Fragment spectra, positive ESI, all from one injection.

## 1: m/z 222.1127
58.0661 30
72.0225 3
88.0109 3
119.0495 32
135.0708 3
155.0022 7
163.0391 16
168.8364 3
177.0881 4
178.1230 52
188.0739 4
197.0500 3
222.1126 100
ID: Composition C12H16NO3+; not identified further. (p = 1.00). RT = 0.3 min.
Peak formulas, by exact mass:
  222.1126: precursor
  178.1230: C11H16NO+ (CO2 lost)
  163.0391: C9H7O3+ (C3H9N lost)
  119.0495: C8H7O+
  58.0661: C3H8N+
Possible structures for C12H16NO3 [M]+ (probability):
  C[N+](C)(C)CC(=O)c1ccc(C(=O)O)cc1 (in silico) 9%
  C[N+](C)(C)C(C(=O)O)C(=O)c1ccccc1 (in silico) 7%
  something else 84%

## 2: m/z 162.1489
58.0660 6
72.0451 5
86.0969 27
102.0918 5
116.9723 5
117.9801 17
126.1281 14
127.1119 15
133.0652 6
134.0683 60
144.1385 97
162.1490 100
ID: Composition C8H20NO2+; not identified further. (p = 0.99). RT = 0.3 min.
Peak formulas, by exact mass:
  162.1490: precursor
  144.1385: C8H18NO+ (H2O lost)
  127.1119: C8H15O+ (H2O + NH3 lost)
  126.1281: C8H16N+ (2 H2O lost)
  102.0918: C5H12NO+ (C3H8O lost)
  86.0969: C5H12N+ (C3H8O2 lost)
  72.0451: C3H6NO+ (C5H14O lost)
  58.0660: C3H8N+

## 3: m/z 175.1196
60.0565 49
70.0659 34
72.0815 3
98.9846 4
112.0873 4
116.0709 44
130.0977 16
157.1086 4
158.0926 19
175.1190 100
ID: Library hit: Arginine; C6H14N4O2; [M+H]+; N=C(N)NCCCC(N)C(=O)O. RT = 1.0 min.
Peak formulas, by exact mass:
  175.1190: precursor
  158.0926: C6H12N3O2+ (NH3 lost)
  157.1086: C6H13N4O+ (H2O lost)
  130.0977: C5H12N3O+ (CH3NO lost)
  116.0709: C5H10NO2+ from *CCCC(N)C(=O)O
  112.0873: C5H10N3+ (CH5NO2 lost)
  72.0815: C4H10N+
  70.0659: C4H8N+

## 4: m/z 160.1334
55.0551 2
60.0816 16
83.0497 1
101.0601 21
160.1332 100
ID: Composition C8H18NO2+; not identified further. (p = 1.00). RT = 1.0 min.
Peak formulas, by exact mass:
  160.1332: precursor
  101.0601: C5H9O2+ (C3H9N lost)
  83.0497: C5H7O+ (C3H11NO lost)
  60.0816: C3H10N+
  55.0551: C4H7+

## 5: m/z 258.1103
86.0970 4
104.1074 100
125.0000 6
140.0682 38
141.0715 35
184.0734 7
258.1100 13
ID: Composition C8H21NO6P+; not identified further. (p = 1.00). RT = 1.0 min.
Peak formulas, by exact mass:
  258.1100: precursor
  184.0734: C5H15NO4P+ (C3H6O2 lost)
  125.0000: C2H6O4P+
  104.1074: C5H14NO+
  86.0970: C5H12N+

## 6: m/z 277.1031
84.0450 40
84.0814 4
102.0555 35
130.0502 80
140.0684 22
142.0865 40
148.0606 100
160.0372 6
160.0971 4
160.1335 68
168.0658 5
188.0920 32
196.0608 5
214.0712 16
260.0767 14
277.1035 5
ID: Ion C10H17N2O7+, likely [M+H]+ of C10H16N2O7; structure open. (p = 0.94). RT = 1.0 min.
Peak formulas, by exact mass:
  277.1035: precursor
  260.0767: C10H14NO7+ (NH3 lost)
  214.0712: C9H12NO5+ (CH5NO2 lost)
  196.0608: C9H10NO4+ (CH7NO3 lost)
  188.0920: C8H14NO4+ (C2H3NO3 lost)
  168.0658: C8H10NO3+
  160.0971: C7H14NO3+
  148.0606: C5H10NO4+
  142.0865: C7H12NO2+
  130.0502: C5H8NO3+
  102.0555: C4H8NO2+
  84.0814: C5H10N+
  84.0450: C4H6NO+
Possible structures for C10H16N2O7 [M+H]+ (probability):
  .gamma.-Glutamyl-L-glutamic Acid, NC(CCC(=O)NC(CCC(=O)O)C(=O)O)C(=O)O 21%
  something else 79%

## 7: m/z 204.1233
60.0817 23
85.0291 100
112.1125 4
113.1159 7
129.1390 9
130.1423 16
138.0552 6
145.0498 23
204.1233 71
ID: Composition C9H18NO4+; not identified further. (p = 1.00). RT = 1.0 min.
Peak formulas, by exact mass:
  204.1233: precursor
  145.0498: C6H9O4+ (C3H9N lost)
  138.0552: C7H8NO2+ (C2H10O2 lost)
  112.1125: C7H14N+ (C2H4O4 lost)
  85.0291: C4H5O2+
  60.0817: C3H10N+

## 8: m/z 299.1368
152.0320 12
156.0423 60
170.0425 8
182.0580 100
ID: Composition C10H24N2O6P+; not identified further. Another ion of the same compound would help confirm this. (p = 0.95). RT = 1.0 min.
Peak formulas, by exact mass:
  182.0580: C5H13NO4P+
  156.0423: C3H11NO4P+

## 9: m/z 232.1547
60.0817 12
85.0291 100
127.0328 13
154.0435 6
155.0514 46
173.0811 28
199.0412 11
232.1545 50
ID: acylcarnitine; CAR 4:0; C11H21NO4; [M+H]+. RT = 1.1 min.
Peak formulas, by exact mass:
  232.1545: precursor
  173.0811: C8H13O4+ (C3H9N lost)
  85.0291: C4H5O2+
  60.0817: C3H10N+

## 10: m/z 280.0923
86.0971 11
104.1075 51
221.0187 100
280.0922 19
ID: C8H20NO6P, seen as [M+Na]+; assigned to Glycero-3-phosphocholine, C[N+](C)(C)CCOP(=O)([O-])OCC(O)CO. (p = 0.98). RT = 1.1 min.
Peak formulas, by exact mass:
  280.0922: precursor
  221.0187: C5H11NaO6P+ from *CCOP(=O)([O-])OCC(O)CO
  104.1075: C5H14NO+ choline
  86.0971: C5H12N+
Possible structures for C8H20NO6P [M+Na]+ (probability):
  Glycero-3-phosphocholine, C[N+](C)(C)CCOP(=O)([O-])OCC(O)CO 98%
  something else 2%

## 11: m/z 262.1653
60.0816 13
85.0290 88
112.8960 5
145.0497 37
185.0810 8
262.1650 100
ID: acylcarnitine; CAR 5:0;O; C12H23NO5; [M+H]+. Only the carbons, unsaturation and extra oxygens of the chain are known. RT = 1.4 min.
Peak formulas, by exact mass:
  262.1650: precursor
  185.0810: C9H13O4+ (C3H11NO lost)
  145.0497: C6H9O4+
  85.0290: C4H5O2+
  60.0816: C3H10N+

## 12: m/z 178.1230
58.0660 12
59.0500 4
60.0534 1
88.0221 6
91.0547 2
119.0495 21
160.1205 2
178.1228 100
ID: Composition C11H16NO+; not identified further. (p = 1.00). RT = 1.5 min.
Peak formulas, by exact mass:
  178.1228: precursor
  119.0495: C8H7O+ (C3H9N lost)
  91.0547: C7H7+ (C4H9NO lost)
  59.0500: C3H7O+
  58.0660: C3H8N+
Possible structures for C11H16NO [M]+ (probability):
  (3-formylphenyl)methyl-trimethylazanium, C[N+](C)(C)Cc1cccc(C=O)c1 17%
  (2-formylphenyl)methyl-trimethylazanium, C[N+](C)(C)Cc1ccccc1C=O 17%
  trimethyl(phenacyl)azanium, C[N+](C)(C)CC(=O)c1ccccc1 16%
  (4-formylphenyl)methyl-trimethylazanium, C[N+](C)(C)Cc1ccc(C=O)cc1 4%
  something else 46%

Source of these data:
Source given for the study: Bathymodiolus antarcticus|1684310
Acquired on: Q Exactive
Study design: Spatial metabolomics of deep-sea mussel gill tissue hosting intracellular symbiotic bacteria. The UPLC-MS/MS assay profiles gill filament extracts from several Bathymodiolus and related mussel species, alongside blanks.
Preparation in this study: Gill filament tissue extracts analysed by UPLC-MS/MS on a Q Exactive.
Material: gill filament
Title: MetaboLights MTBLS746 - GNPS Spatial metabolomics of in situ, host-microbe interactions (UPLC-MS/MS assay)
Tags: GNPS Metabolomics MetaboLights
